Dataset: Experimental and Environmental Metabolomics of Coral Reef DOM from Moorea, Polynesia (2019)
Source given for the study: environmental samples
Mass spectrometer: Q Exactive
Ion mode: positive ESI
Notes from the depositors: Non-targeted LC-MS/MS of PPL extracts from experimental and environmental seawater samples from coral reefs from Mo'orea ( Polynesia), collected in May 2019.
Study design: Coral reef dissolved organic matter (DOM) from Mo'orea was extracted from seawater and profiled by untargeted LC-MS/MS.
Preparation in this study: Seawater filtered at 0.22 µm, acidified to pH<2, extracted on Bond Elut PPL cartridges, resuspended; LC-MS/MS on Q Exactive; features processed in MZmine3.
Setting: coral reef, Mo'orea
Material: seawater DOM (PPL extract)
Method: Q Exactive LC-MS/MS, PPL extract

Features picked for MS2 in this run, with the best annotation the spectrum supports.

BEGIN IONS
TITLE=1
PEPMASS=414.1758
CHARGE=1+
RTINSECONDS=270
273.1126 26 C16H17O4+
287.1282 36 C17H19O4+
301.1075 25 C17H17O5+
315.1228 44 C18H19O5+
315.1595 23
319.1182 29 C17H19O6+
333.1336 70 C18H21O6+
343.1177 28 C19H19O6+
351.1445 43 C18H23O7+
361.1282 69 C19H21O7+
361.1660 34
379.1392 100 C19H23O8+
379.1770 27
397.1501 49 C19H25O9+
END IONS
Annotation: Ion C19H28NO9+, likely [M+NH4]+ of C19H24O9; structure open.

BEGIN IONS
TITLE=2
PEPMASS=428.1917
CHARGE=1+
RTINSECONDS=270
287.1281 31 C17H19O4+
301.1439 34 C18H21O4+
329.1389 54 C19H21O5+
347.1122 41 C18H19O7+
347.1497 66 C19H23O6+
357.1337 41 C20H21O6+
365.1231 35 C18H21O8+
365.1609 32 C19H25O7+
375.1060 30
375.1447 86 C20H23O7+
393.1164 59
393.1557 100 C20H25O8+
411.1270 31
411.1662 44 C20H27O9+
END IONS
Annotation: Ion C20H30NO9+, likely [M+NH4]+ of C20H26O9; structure open.

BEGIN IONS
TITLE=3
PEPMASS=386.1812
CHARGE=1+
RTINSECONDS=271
99.0441 34 C5H7O2+
114.0914 46
259.1331 29 C16H19O3+
287.1280 49 C17H19O4+
291.1230 29 C16H19O5+
305.1022 28 C16H17O6+
305.1386 62 C17H21O5+
315.1228 31 C18H19O5+
323.1127 32 C16H19O7+
323.1495 38 C17H23O6+
333.1336 76 C18H21O6+
351.1071 38
351.1444 100 C18H23O7+
369.1550 51 C18H25O8+
END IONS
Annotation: Ion formula C18H28NO8+; adduct and structure open.

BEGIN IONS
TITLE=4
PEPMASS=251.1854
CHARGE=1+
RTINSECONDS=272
99.0805 5 C6H11O+
109.0649 4 C7H9O+
117.0911 100 C6H13O2+
131.0856 4 C10H11+
133.1012 4 C10H13+
145.1013 6
173.0961 4
175.1331 14 C9H19O3+
177.0912 5
187.1116 4
191.1062 5
205.1217 5
233.1181 5
251.1826 24 precursor
END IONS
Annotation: Ion C12H27O5+, likely [M+H]+ of C12H26O5; structure open.

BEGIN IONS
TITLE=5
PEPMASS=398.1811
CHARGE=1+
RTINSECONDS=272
145.0496 66 C6H9O4+
155.0705 27 C8H11O3+
159.0655 67 C7H11O4+
257.1176 24 C16H17O3+
271.1333 27 C17H19O3+
289.1438 24 C17H21O4+
299.1282 42 C18H19O4+
317.1389 57 C18H21O5+
335.1497 39 C18H23O6+
345.1338 67 C19H21O6+
363.1066 29
363.1447 100 C19H23O7+
381.1560 68 C19H25O8+
398.1837 25 precursor
END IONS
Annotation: Ion C19H28NO8+, likely [M+NH4]+ of C19H24O8; structure open.
